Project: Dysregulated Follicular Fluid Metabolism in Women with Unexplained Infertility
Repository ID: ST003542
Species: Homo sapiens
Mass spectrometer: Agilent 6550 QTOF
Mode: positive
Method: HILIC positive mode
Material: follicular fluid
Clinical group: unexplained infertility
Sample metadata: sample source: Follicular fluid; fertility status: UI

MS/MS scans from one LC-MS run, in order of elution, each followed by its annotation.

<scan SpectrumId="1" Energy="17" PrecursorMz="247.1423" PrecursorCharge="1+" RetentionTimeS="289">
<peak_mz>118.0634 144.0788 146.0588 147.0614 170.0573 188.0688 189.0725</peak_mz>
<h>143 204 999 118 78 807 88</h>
<assignment>"C8H8N+" "C10H10N+" "C9H8NO+" "" "" "C11H10NO2+ (C3H9N lost)" ""</assignment>
</scan>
Composition C14H19N2O2+; not identified further. Likely class: Carboxylic acids and derivatives.

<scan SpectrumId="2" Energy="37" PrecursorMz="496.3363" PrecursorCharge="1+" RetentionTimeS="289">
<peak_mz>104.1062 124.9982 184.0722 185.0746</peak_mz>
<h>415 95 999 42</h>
<assignment>"C5H14NO+" "C2H6O4P+" "C5H15NO4P+" ""</assignment>
</scan>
lysophosphatidylcholine; LPC 16:0; C24H50NO7P; [M+H]+.

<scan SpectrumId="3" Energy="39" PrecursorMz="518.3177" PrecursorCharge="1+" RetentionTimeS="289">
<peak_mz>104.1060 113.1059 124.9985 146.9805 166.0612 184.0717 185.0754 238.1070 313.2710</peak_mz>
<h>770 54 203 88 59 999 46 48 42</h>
<assignment>"C5H14NO+" "" "" "C2H5NaO4P+" "" "" "" "" "C19H37O3+"</assignment>
</scan>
Composition C24H50NNaO7P+; not identified further. This ion alone may not settle the call.

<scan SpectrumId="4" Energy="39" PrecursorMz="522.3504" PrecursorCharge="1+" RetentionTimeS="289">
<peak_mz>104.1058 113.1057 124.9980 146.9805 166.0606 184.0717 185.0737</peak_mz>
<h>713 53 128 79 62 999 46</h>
<assignment>"C5H14NO+" "" "C2H6O4P+" "" "C5H13NO3P+" "C5H15NO4P+" ""</assignment>
</scan>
Composition C26H53NO7P+; not identified further. Likely class: Glycerophospholipids.

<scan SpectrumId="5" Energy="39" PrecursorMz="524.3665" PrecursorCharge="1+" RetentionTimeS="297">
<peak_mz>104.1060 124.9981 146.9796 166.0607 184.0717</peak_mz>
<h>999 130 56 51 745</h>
<assignment>"C5H14NO+" "C2H6O4P+" "" "C5H13NO3P+" "C5H15NO4P+"</assignment>
</scan>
Composition C26H55NO7P+; not identified further. Likely class: Glycerophospholipids.

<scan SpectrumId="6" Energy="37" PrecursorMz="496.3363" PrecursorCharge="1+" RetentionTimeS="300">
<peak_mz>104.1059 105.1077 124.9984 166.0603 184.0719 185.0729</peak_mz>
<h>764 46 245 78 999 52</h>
<assignment>"C5H14NO+" "" "C2H6O4P+" "" "C5H15NO4P+" ""</assignment>
</scan>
lysophosphatidylcholine; LPC 16:0; C24H50NO7P; [M+H]+.

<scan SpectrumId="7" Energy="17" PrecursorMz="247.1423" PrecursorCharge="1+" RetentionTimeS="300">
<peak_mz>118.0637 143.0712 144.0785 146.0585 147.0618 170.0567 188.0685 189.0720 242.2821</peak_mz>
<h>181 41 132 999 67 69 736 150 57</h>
<assignment>"C8H8N+" "" "" "C9H8NO+" "" "" "C11H10NO2+ (C3H9N lost)" "" ""</assignment>
</scan>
Composition C14H19N2O2+; not identified further.

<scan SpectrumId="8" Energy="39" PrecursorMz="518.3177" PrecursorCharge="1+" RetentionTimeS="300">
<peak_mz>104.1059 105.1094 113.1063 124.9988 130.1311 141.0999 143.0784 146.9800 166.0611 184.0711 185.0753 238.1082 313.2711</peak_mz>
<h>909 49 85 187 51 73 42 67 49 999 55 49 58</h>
<assignment>"C5H14NO+" "" "" "" "" "" "" "C2H5NaO4P+" "" "" "" "" "C19H37O3+"</assignment>
</scan>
Composition C24H50NNaO7P+; not identified further. This ion alone may not settle the call.

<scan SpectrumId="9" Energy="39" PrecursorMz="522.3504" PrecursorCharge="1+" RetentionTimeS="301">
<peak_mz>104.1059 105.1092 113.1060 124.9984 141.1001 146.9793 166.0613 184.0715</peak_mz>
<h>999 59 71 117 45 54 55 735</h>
<assignment>"C5H14NO+" "" "" "C2H6O4P+" "" "" "C5H13NO3P+" "C5H15NO4P+"</assignment>
</scan>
Composition C26H53NO7P+; not identified further. Likely class: Glycerophospholipids.

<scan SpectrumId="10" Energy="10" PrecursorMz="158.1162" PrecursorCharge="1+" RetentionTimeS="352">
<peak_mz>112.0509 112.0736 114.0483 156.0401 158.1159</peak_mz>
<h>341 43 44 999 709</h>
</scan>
Unknown.

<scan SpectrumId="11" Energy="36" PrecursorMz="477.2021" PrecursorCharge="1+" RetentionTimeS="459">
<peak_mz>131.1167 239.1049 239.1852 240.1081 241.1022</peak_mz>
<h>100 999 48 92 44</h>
<assignment>"C6H15N2O+" "" "C12H23N4O+" "" ""</assignment>
</scan>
Composition C16H37N4O8S2+; not identified further. Likely class: Diazinanes.

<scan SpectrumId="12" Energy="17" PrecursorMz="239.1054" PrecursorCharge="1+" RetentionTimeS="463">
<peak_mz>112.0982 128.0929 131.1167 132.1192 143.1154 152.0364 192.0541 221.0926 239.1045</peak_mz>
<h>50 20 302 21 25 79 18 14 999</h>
<assignment>"" "" "C6H15N2O+" "" "" "C4H10NO3S+ (C4H9NO lost)" "" "C8H17N2O3S+ (H2O lost)" "C8H19N2O4S+ precursor"</assignment>
</scan>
C8H18N2O4S, [M+H]+: 4-(2-Hydroxyethyl)-1-piperazineethanesulfonic acid or an isomer (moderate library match). O=S(=O)([O-])CCN1CC[NH+](CCO)CC1

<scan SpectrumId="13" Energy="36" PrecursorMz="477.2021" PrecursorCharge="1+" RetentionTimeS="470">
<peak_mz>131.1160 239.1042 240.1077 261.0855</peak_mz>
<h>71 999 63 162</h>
<assignment>"C6H15N2O+" "" "" ""</assignment>
</scan>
Composition C16H37N4O8S2+; not identified further. Likely class: Diazinanes.

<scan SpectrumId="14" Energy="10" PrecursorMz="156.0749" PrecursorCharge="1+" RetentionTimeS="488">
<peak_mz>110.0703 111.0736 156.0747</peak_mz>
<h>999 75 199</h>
<assignment>"C5H8N3+ histidine immonium" "" "C6H10N3O2+ precursor"</assignment>
</scan>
[M+H]+ of C6H9N3O2: histidine, NC(Cc1c[nH]cn1)C(=O)O. Likely class: Carboxylic acids and derivatives.
Chance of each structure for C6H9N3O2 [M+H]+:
- histidine, NC(Cc1c[nH]cn1)C(=O)O 0.90
- something else 0.10

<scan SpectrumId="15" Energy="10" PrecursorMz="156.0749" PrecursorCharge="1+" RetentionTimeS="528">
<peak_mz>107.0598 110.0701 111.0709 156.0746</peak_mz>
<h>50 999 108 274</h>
<assignment>"" "C5H8N3+ (CH2O2 lost)" "" "C6H10N3O2+ precursor"</assignment>
</scan>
[M+H]+ of C6H9N3O2: histidine, NC(Cc1c[nH]cn1)C(=O)O, or an isomer much like it.
Chance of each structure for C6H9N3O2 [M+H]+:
- histidine, NC(Cc1c[nH]cn1)C(=O)O 0.23
- something else 0.77

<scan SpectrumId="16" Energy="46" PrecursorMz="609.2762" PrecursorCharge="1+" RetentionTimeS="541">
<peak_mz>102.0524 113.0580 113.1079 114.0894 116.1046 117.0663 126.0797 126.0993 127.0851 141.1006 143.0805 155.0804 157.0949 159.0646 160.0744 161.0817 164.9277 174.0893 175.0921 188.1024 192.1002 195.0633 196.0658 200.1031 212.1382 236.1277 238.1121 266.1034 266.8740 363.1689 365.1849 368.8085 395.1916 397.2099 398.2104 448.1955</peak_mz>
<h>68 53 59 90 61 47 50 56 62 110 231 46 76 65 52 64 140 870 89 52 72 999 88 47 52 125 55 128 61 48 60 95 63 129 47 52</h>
<assignment>"" "" "" "" "" "" "" "" "" "" "" "" "" "C7H11O4+" "C10H10NO+" "" "" "C11H12NO+" "" "" "C11H14NO2+" "C10H11O4+" "" "" "" "C16H16N2+•" "" "" "" "" "" "" "C23H27N2O4+" "C23H29N2O4+" "" ""</assignment>
</scan>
Formula C33H40N2O9, ion [M+H]+. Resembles Reserpine (COC(=O)C1C2CC3c4[nH]c5cc(OC)ccc5c4CCN3CC2CC(OC(=O)c2cc(OC)c(OC)c(OC)c2)C1OC) but not peak for peak; possibly an isomer. Belongs to Alkaloids and derivatives / Yohimbine alkaloids.

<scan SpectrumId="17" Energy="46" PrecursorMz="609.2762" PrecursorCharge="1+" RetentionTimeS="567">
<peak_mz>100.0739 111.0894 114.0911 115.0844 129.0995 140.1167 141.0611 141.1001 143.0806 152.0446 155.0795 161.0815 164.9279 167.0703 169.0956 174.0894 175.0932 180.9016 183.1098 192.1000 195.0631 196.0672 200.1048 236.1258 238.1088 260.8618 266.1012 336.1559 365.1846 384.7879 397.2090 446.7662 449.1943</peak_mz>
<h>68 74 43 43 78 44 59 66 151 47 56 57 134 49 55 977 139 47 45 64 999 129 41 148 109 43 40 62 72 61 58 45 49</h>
<assignment>"" "" "" "" "" "" "" "" "" "" "" "" "" "" "" "C11H12NO+" "" "" "" "C11H14NO2+" "C10H11O4+" "" "C13H14NO+" "C13H18NO3+" "" "" "" "C21H22NO3+" "C22H25N2O3+" "" "C23H29N2O4+" "" ""</assignment>
</scan>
Level 3: C33H40N2O9 | [M+H]+ | Reserpine or isomer | COC(=O)C1C2CC3c4[nH]c5cc(OC)ccc5c4CCN3CC2CC(OC(=O)c2cc(OC)c(OC)c(OC)c2)C1OC

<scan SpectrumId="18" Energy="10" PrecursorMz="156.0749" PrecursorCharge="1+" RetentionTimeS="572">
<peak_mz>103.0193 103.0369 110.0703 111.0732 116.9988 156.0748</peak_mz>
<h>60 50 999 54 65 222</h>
<assignment>"" "" "C5H8N3+ histidine immonium" "" "" "C6H10N3O2+ precursor"</assignment>
</scan>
[M+H]+ of C6H9N3O2: histidine, NC(Cc1c[nH]cn1)C(=O)O. Likely class: Carboxylic acids and derivatives.
Chance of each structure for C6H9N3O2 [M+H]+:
- histidine, NC(Cc1c[nH]cn1)C(=O)O 0.91
- something else 0.09
